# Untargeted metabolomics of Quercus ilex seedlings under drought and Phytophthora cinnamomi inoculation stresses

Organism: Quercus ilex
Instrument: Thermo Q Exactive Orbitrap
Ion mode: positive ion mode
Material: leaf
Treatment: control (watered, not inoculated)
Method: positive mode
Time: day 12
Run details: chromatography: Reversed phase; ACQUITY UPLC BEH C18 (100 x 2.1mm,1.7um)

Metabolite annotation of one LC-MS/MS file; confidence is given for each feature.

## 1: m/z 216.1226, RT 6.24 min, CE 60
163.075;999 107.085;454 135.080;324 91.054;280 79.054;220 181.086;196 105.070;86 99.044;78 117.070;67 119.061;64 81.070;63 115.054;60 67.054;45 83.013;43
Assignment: The ion is C10H18NO4+. Estimated probability 1.00.
Annotated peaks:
- 67.054 C5H7+
- 79.054 C6H7+
- 81.070 C6H9+
- 83.013 C4H3O2+
- 91.054 C7H7+
- 99.044 C5H7O2+
- 105.070 C8H9+
- 107.085 C8H11+
- 115.054 C9H7+
- 117.070 C9H9+ (loss of CH9NO4)
- 135.080 C9H11O+ (loss of CH7NO3)
- 163.075 C10H11O2+ (loss of 2 H2O + NH3)
- 181.086 C10H13O3+ (loss of H2O + NH3)

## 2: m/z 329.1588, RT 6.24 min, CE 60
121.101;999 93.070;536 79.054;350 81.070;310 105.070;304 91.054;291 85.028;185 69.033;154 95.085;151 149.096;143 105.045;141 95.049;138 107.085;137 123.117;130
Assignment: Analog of [(2S,3R,4S,5S,6R)-3,4,5-trihydroxy-6-(hydroxymethyl)oxan-2-yl] (2E,6E)-8-hydroxy-2,6-dimethylocta-2,6-dienoate (CC(=CCO)CCC=C(C)C(=O)OC1OC(CO)C(O)C(O)C1O); mass difference -18.0106, -H2O. Ion formula C16H25O7+. Treat the relationship as a lead only.
Annotated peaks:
- 79.054 C6H7+
- 81.070 C6H9+
- 85.028 C4H5O2+
- 91.054 C7H7+
- 93.070 C7H9+
- 95.049 C6H7O+
- 95.085 C7H11+
- 105.070 C8H9+
- 107.085 C8H11+
- 121.101 C9H13+
- 149.096 C10H13O+

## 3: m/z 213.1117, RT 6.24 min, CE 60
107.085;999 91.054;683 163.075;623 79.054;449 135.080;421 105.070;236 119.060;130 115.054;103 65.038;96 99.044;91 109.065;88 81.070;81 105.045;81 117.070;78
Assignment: Likely formula C11H16O4 ([M+H]+, ion C11H17O4+). Estimated probability 0.96.
Annotated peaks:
- 65.038 C5H5+
- 79.054 C6H7+
- 81.070 C6H9+
- 91.054 C7H7+
- 99.044 C5H7O2+
- 105.070 C8H9+
- 107.085 C8H11+
- 109.065 C7H9O+
- 115.054 C9H7+ (loss of C2H10O4)
- 117.070 C9H9+ (loss of C2H8O4)
- 135.080 C9H11O+ (loss of C2H6O3)
- 163.075 C10H11O2+ (loss of CH6O2)

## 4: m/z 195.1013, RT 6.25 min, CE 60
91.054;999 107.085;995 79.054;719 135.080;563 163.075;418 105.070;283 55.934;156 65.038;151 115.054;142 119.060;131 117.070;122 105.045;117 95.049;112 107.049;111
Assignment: The ion is C11H15O3+. Estimated probability 1.00.
Annotated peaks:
- 65.038 C5H5+
- 79.054 C6H7+
- 91.054 C7H7+
- 95.049 C6H7O+
- 105.070 C8H9+ (loss of C3H6O3)
- 107.049 C7H7O+ (loss of C4H8O2)
- 107.085 C8H11+ (loss of C3H4O3)
- 115.054 C9H7+ (loss of C2H8O3)
- 117.070 C9H9+ (loss of C2H6O3)
- 135.080 C9H11O+ (loss of C2H4O2)
- 163.075 C10H11O2+ (loss of CH4O)

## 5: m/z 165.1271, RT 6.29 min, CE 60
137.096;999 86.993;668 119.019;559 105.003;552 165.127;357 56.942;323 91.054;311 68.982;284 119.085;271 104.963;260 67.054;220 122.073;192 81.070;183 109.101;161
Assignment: The ion is C11H17O+. Possibly formed in the source. Estimated probability 0.92.
Annotated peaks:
- 67.054 C5H7+ (loss of C6H10O)
- 81.070 C6H9+ (loss of C5H8O)
- 91.054 C7H7+ (loss of C4H10O)
- 109.101 C8H13+ (loss of C3H4O)
- 119.085 C9H11+ (loss of C2H6O)
- 122.073 C8H10O+•
- 137.096 C9H13O+ (loss of C2H4)
- 165.127 C11H17O+ (precursor)

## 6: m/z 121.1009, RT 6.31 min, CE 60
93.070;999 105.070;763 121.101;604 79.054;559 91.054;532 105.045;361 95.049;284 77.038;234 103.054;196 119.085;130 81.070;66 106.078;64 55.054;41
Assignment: The ion is C9H13+. Estimated probability 1.00.
Possible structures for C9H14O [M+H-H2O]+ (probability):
- 2-methylocta-3,5,7-trien-2-ol, C=CC=CC=CC(C)(C)O, p=0.05
- nona-3,5,7-trien-2-ol, CC=CC=CC=CC(C)O, p=0.05
- 2,6-dimethylhept-5-en-3-yn-2-ol, CC(C)=CC#CC(C)(C)O, p=0.04
- other, p=0.86
Annotated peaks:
- 55.054 C4H7+ (loss of C5H6)
- 77.038 C6H5+ (loss of C3H8)
- 79.054 C6H7+ (loss of C3H6)
- 81.070 C6H9+ (loss of C3H4)
- 91.054 C7H7+ (loss of C2H6)
- 93.070 C7H9+ (loss of C2H4)
- 105.070 C8H9+ (loss of CH4)
- 121.101 C9H13+ (precursor)

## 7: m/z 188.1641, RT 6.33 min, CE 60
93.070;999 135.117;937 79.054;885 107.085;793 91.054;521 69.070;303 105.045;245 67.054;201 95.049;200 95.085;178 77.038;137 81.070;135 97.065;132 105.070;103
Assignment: Likely formula C10H18O2 ([M+NH4]+, ion C10H22NO2+). Estimated probability 0.95.
Possible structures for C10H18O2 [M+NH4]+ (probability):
- 2-exo-hydroxy-1,8-cineole, CC1(C)OC2(C)CCC1CC2O, p=0.11
- Sobrerol, CC1=CCC(C(C)(C)O)CC1O, p=0.11
- other, p=0.78
Annotated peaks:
- 67.054 C5H7+
- 69.070 C5H9+
- 77.038 C6H5+
- 79.054 C6H7+
- 81.070 C6H9+
- 91.054 C7H7+ (loss of C3H15NO2)
- 93.070 C7H9+ (loss of C3H13NO2)
- 95.049 C6H7O+ (loss of C4H15NO)
- 95.085 C7H11+ (loss of C3H11NO2)
- 97.065 C6H9O+ (loss of C4H13NO)
- 107.085 C8H11+ (loss of C2H11NO2)
- 135.117 C10H15+ (loss of 2 H2O + NH3)

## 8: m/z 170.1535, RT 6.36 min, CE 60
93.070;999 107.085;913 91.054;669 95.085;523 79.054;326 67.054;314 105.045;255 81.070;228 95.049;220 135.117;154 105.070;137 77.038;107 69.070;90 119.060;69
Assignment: Likely formula C10H16O ([M+NH4]+, ion C10H20NO+). Estimated probability 0.94.
Annotated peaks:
- 67.054 C5H7+
- 69.070 C5H9+
- 77.038 C6H5+ (loss of C4H15NO)
- 79.054 C6H7+ (loss of C4H13NO)
- 81.070 C6H9+ (loss of C4H11NO)
- 91.054 C7H7+ (loss of C3H13NO)
- 93.070 C7H9+ (loss of C3H11NO)
- 95.085 C7H11+ (loss of C3H9NO)
- 107.085 C8H11+ (loss of C2H9NO)
- 135.117 C10H15+ (loss of H2O + NH3)

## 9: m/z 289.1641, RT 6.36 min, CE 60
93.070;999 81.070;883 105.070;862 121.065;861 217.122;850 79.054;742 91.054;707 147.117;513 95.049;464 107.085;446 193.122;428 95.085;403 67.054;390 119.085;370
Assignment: Likely formula C14H24O6 ([M+H]+, ion C14H25O6+). Estimated probability 0.94.
Possible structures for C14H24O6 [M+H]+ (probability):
- 3,10-dihydroxy-4,9-dimethyldodec-6-enedioic acid, CC(CC=CCC(C)C(O)CC(=O)O)C(O)CC(=O)O, p=0.38
- other, p=0.62
Annotated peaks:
- 67.054 C5H7+
- 79.054 C6H7+
- 81.070 C6H9+
- 91.054 C7H7+
- 93.070 C7H9+
- 95.049 C6H7O+
- 95.085 C7H11+
- 105.070 C8H9+
- 107.085 C8H11+
- 119.085 C9H11+
- 121.065 C8H9O+
- 147.117 C11H15+
- 193.122 C12H17O2+ (loss of C2H8O4)
- 217.122 C14H17O2+ (loss of H8O4)

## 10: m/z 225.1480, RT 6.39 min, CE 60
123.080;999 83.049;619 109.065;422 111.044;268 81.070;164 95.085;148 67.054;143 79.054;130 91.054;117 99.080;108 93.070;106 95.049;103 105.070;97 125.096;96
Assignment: The ion is C13H21O3+. Estimated probability 1.00.
Annotated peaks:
- 67.054 C5H7+
- 79.054 C6H7+
- 81.070 C6H9+
- 83.049 C5H7O+
- 91.054 C7H7+
- 93.070 C7H9+
- 95.049 C6H7O+
- 95.085 C7H11+
- 99.080 C6H11O+
- 105.070 C8H9+
- 109.065 C7H9O+
- 111.044 C6H7O2+
- 123.080 C8H11O+
- 125.096 C8H13O+

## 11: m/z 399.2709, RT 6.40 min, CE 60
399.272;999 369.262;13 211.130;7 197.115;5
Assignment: The ion is C20H40NaO6+. Estimated probability 0.92.
Annotated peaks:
- 197.115 C9H18NaO3+
- 211.130 C10H20NaO3+
- 369.262 C19H38NaO5+ (loss of CH2O)
- 399.272 C20H40NaO6+ (precursor)

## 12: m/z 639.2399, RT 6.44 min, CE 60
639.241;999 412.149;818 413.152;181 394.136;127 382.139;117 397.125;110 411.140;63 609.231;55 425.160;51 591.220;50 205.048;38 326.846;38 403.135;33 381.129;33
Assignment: Likely formula C32H40O12 ([M+Na]+, ion C32H40NaO12+). Likely class: 2-arylbenzofuran flavonoids. Estimated probability 0.95.
Possible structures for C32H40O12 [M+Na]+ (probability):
- COc1cc(C(O)C(CO)Oc2c(OC)cc(C3Oc4c(OC)cc(CCCO)cc4C3CO)cc2OC)cc(OC)c1O (in silico), p=0.17
- other, p=0.83
Annotated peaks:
- 205.048 C9H10NaO4+
- 381.129 C20H22NaO6+
- 382.139 C20H23NaO6+•
- 397.125 C20H22NaO7+
- 403.135 C19H24NaO8+
- 412.149 C21H25NaO7+•
- 425.160 C24H25O7+
- 591.220 C31H36NaO10+ (loss of CH4O2)
- 609.231 C31H38NaO11+ (loss of CH2O)
- 639.241 C32H40NaO12+ (precursor)

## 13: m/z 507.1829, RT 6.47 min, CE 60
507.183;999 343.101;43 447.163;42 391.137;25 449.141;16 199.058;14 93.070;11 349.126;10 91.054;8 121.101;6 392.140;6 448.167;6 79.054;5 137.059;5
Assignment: Likely formula C23H32O11 ([M+Na]+, ion C23H32NaO11+). Likely class: Saccharolipids. Estimated probability 0.98.
Possible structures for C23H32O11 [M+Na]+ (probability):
- C=CCc1ccc(OC2OC(COC(=O)CC(C)(O)CC(=O)OC)C(O)C(O)C2O)c(OC)c1 (in silico), p=0.12
- other, p=0.88
Annotated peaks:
- 79.054 C6H7+
- 91.054 C7H7+
- 93.070 C7H9+
- 121.101 C9H13+
- 137.059 C8H9O2+
- 199.058 C7H12NaO5+
- 343.101 C13H20NaO9+
- 349.126 C16H22NaO7+
- 391.137 C18H24NaO8+
- 447.163 C21H28NaO9+ (loss of C2H4O2)
- 449.141 C20H26NaO10+ (loss of C3H6O)
- 507.183 C23H32NaO11+ (precursor)

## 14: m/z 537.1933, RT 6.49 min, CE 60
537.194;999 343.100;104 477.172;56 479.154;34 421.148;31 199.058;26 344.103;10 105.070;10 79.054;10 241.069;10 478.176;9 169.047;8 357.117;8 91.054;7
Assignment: Likely formula C24H34O12 ([M+Na]+, ion C24H34NaO12+). Estimated probability 0.95.
Annotated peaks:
- 79.054 C6H7+
- 91.054 C7H7+
- 105.070 C8H9+
- 169.047 C6H10NaO4+
- 199.058 C7H12NaO5+
- 241.069 C9H14NaO6+
- 343.100 C13H20NaO9+
- 357.117 C16H21O9+
- 421.148 C21H25O9+
- 477.172 C22H30NaO10+ (loss of C2H4O2)
- 537.194 C24H34NaO12+ (precursor)

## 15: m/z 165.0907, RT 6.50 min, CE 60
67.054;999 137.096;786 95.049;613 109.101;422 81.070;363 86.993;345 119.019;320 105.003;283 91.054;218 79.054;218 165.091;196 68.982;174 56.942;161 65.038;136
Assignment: The ion is C10H13O2+. Estimated probability 1.00.
Annotated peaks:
- 65.038 C5H5+
- 67.054 C5H7+ (loss of C5H6O2)
- 79.054 C6H7+ (loss of C4H6O2)
- 81.070 C6H9+ (loss of C4H4O2)
- 91.054 C7H7+ (loss of C3H6O2)
- 95.049 C6H7O+ (loss of C4H6O)
- 109.101 C8H13+ (loss of C2O2)
- 137.096 C9H13O+ (loss of CO)
- 165.091 C10H13O2+ (precursor)

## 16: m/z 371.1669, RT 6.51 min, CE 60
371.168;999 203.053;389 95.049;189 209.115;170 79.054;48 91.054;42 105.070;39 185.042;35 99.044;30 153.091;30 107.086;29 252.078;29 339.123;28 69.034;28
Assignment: Likely formula C16H28O8 ([M+Na]+, ion C16H28NaO8+). Estimated probability 0.94.
Annotated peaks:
- 69.034 C4H5O+
- 79.054 C6H7+
- 91.054 C7H7+
- 95.049 C6H7O+
- 99.044 C5H7O2+
- 105.070 C8H9+
- 107.086 C8H11+
- 153.091 C9H13O2+
- 185.042 C6H10NaO5+
- 203.053 C6H12NaO6+
- 209.115 C10H18NaO3+
- 371.168 C16H28NaO8+ (precursor)

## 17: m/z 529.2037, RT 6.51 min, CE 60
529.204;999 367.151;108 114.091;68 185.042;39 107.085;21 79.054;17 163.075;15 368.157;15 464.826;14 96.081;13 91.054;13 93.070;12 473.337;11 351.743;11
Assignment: Likely formula C26H34O10 ([M+Na]+, ion C26H34NaO10+). Estimated probability 0.90.
Annotated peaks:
- 79.054 C6H7+
- 91.054 C7H7+
- 93.070 C7H9+
- 107.085 C8H11+
- 163.075 C10H11O2+
- 185.042 C6H10NaO5+
- 367.151 C20H24NaO5+
- 529.204 C26H34NaO10+ (precursor)

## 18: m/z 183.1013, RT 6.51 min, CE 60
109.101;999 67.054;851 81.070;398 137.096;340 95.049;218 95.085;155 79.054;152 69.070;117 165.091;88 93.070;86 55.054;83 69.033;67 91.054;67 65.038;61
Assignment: Likely formula C10H14O3 ([M+H]+, ion C10H15O3+). Estimated probability 0.74.
Annotated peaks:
- 55.054 C4H7+
- 65.038 C5H5+
- 67.054 C5H7+
- 69.033 C4H5O+
- 69.070 C5H9+
- 79.054 C6H7+
- 81.070 C6H9+
- 91.054 C7H7+ (loss of C3H8O3)
- 93.070 C7H9+ (loss of C3H6O3)
- 95.049 C6H7O+ (loss of C4H8O2)
- 95.085 C7H11+ (loss of C3H4O3)
- 109.101 C8H13+ (loss of C2H2O3)
- 137.096 C9H13O+ (loss of CH2O2)
- 165.091 C10H13O2+ (loss of H2O)

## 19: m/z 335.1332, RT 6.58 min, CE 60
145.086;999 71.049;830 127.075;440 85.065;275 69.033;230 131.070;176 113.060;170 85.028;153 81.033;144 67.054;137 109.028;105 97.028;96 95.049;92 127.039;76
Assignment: The ion is C14H23O9+. Estimated probability 0.94.
Annotated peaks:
- 67.054 C5H7+
- 69.033 C4H5O+
- 71.049 C4H7O+
- 81.033 C5H5O+
- 85.028 C4H5O2+
- 85.065 C5H9O+
- 95.049 C6H7O+
- 97.028 C5H5O2+
- 109.028 C6H5O2+
- 113.060 C6H9O2+
- 127.039 C6H7O3+
- 127.075 C7H11O2+
- 131.070 C6H11O3+
- 145.086 C7H13O3+

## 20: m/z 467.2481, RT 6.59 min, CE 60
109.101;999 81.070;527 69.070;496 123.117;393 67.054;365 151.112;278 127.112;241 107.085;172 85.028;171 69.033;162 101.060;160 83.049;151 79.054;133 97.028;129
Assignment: Tentative composition C21H39O11+. Estimated probability 0.77.
Annotated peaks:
- 67.054 C5H7+
- 69.033 C4H5O+
- 69.070 C5H9+
- 79.054 C6H7+
- 81.070 C6H9+
- 83.049 C5H7O+
- 85.028 C4H5O2+
- 97.028 C5H5O2+
- 101.060 C5H9O2+
- 107.085 C8H11+
- 109.101 C8H13+
- 123.117 C9H15+
- 127.112 C8H15O+
- 151.112 C10H15O+

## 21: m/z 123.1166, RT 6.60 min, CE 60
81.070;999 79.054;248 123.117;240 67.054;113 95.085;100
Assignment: The ion is C9H15+. Estimated probability 1.00.
Annotated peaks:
- 67.054 C5H7+ (loss of C4H8)
- 79.054 C6H7+ (loss of C3H8)
- 81.070 C6H9+ (loss of C3H6)
- 95.085 C7H11+ (loss of C2H4)
- 123.117 C9H15+ (precursor)

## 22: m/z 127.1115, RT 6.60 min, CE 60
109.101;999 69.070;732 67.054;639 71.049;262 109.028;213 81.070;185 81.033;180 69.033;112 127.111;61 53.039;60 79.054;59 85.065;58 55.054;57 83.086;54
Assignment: The ion is C8H15O+. Estimated probability 1.00.
Annotated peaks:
- 53.039 C4H5+ (loss of C4H10O)
- 55.054 C4H7+ (loss of C4H8O)
- 67.054 C5H7+ (loss of C3H8O)
- 69.033 C4H5O+ (loss of C4H10)
- 69.070 C5H9+ (loss of C3H6O)
- 71.049 C4H7O+ (loss of C4H8)
- 79.054 C6H7+ (loss of C2H8O)
- 81.070 C6H9+ (loss of C2H6O)
- 83.086 C6H11+ (loss of C2H4O)
- 85.065 C5H9O+ (loss of C3H6)
- 109.101 C8H13+ (loss of H2O)
- 127.111 C8H15O+ (precursor)

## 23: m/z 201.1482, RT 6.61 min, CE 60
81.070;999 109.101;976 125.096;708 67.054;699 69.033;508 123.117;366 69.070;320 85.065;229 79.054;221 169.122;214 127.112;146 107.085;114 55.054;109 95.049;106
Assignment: Likely formula C11H20O3 ([M+H]+, ion C11H21O3+). Estimated probability 0.95.
Annotated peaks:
- 55.054 C4H7+
- 67.054 C5H7+
- 69.033 C4H5O+
- 69.070 C5H9+
- 79.054 C6H7+
- 81.070 C6H9+
- 85.065 C5H9O+
- 95.049 C6H7O+
- 107.085 C8H11+ (loss of C3H10O3)
- 109.101 C8H13+ (loss of C3H8O3)
- 123.117 C9H15+ (loss of C2H6O3)
- 125.096 C8H13O+ (loss of C3H8O2)
- 127.112 C8H15O+ (loss of C3H6O2)
- 169.122 C10H17O2+ (loss of CH4O)

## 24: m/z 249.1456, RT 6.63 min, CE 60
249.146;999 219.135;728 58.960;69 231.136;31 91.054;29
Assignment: Likely formula C13H22O3 ([M+Na]+, ion C13H22NaO3+). Another ion of the same compound would help confirm this. Estimated probability 0.90.
Annotated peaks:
- 91.054 C7H7+
- 219.135 C12H20NaO2+ (loss of CH2O)
- 231.136 C13H20NaO2+ (loss of H2O)
- 249.146 C13H22NaO3+ (precursor)

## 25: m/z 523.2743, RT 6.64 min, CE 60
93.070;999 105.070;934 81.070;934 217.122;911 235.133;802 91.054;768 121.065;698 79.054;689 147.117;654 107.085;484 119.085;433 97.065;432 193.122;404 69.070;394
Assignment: Tentative composition C24H43O12+. Estimated probability 0.53.
Annotated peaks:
- 69.070 C5H9+
- 79.054 C6H7+
- 81.070 C6H9+
- 91.054 C7H7+
- 93.070 C7H9+
- 97.065 C6H9O+
- 105.070 C8H9+
- 107.085 C8H11+
- 119.085 C9H11+
- 121.065 C8H9O+
- 147.117 C11H15+
- 193.122 C12H17O2+
- 217.122 C14H17O2+
- 235.133 C14H19O3+

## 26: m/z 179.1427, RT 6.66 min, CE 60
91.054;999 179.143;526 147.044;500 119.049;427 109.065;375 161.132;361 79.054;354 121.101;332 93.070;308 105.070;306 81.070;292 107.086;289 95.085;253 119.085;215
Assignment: The ion is C12H19O+. Estimated probability 1.00.
Annotated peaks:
- 79.054 C6H7+
- 81.070 C6H9+ (loss of C6H10O)
- 91.054 C7H7+ (loss of C5H12O)
- 93.070 C7H9+ (loss of C5H10O)
- 95.085 C7H11+ (loss of C5H8O)
- 105.070 C8H9+ (loss of C4H10O)
- 107.086 C8H11+ (loss of C4H8O)
- 109.065 C7H9O+ (loss of C5H10)
- 119.085 C9H11+ (loss of C3H8O)
- 121.101 C9H13+ (loss of C3H6O)
- 161.132 C12H17+ (loss of H2O)
- 179.143 C12H19O+ (precursor)

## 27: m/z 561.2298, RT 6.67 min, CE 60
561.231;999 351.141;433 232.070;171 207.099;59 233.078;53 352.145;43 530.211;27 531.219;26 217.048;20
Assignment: Likely formula C27H38O11 ([M+Na]+, ion C27H38NaO11+). Estimated probability 0.98.
Possible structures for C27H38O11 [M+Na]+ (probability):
- C=CC(C)(O)CCC=C(C)C(=O)OCC1OC(Oc2c(OC)cc(C=CCO)cc2OC)C(O)C(O)C1O (in silico), p=0.11
- COc1cc(C=CCO)cc(OC)c1OC1OC(COC(=O)C2=CCC(C(C)(C)O)CC2)C(O)C(O)C1O (in silico), p=0.09
- other, p=0.80
Annotated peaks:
- 207.099 C10H16NaO3+
- 217.048 C10H10NaO4+
- 232.070 C11H13NaO4+•
- 233.078 C11H14NaO4+
- 351.141 C16H24NaO7+
- 531.219 C26H36NaO10+ (loss of CH2O)
- 561.231 C27H38NaO11+ (precursor)

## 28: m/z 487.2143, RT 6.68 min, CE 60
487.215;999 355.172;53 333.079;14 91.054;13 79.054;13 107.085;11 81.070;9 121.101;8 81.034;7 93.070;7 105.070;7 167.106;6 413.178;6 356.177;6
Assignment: Likely formula C21H36O11 ([M+Na]+, ion C21H36NaO11+). Estimated probability 0.93.
Annotated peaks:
- 79.054 C6H7+
- 81.034 C5H5O+
- 81.070 C6H9+
- 91.054 C7H7+
- 93.070 C7H9+
- 105.070 C8H9+
- 107.085 C8H11+
- 121.101 C9H13+
- 167.106 C10H15O2+
- 333.079 C11H18NaO10+
- 355.172 C16H28NaO7+
- 413.178 C18H30NaO9+ (loss of C3H6O2)
- 487.215 C21H36NaO11+ (precursor)

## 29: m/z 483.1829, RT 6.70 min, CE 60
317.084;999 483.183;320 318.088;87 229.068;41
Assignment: Likely formula C21H32O11 ([M+Na]+, ion C21H32NaO11+). Estimated probability 0.99.
Possible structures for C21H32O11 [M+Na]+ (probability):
- C=C(C)C1CC=C(C(=O)OC2OC(COC3OCC(O)C(O)C3O)C(O)C(O)C2O)CC1, p=0.16
- CC1(C)C2CC=C(C(=O)OC3OC(COC4OCC(O)C(O)C4O)C(O)C(O)C3O)C1C2, p=0.04
- other, p=0.80
Annotated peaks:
- 229.068 C8H14NaO6+
- 317.084 C11H18NaO9+
- 483.183 C21H32NaO11+ (precursor)

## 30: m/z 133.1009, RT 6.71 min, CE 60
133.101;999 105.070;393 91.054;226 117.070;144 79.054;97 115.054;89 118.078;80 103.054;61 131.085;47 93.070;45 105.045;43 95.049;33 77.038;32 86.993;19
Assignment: The ion is C10H13+. Likely class: Benzene and substituted derivatives. Estimated probability 1.00.
Annotated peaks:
- 77.038 C6H5+ (loss of C4H8)
- 79.054 C6H7+ (loss of C4H6)
- 91.054 C7H7+ (loss of C3H6)
- 93.070 C7H9+ (loss of C3H4)
- 103.054 C8H7+ (loss of C2H6)
- 105.070 C8H9+ (loss of C2H4)
- 117.070 C9H9+ (loss of CH4)
- 118.078 C9H10+•
- 133.101 C10H13+ (precursor)
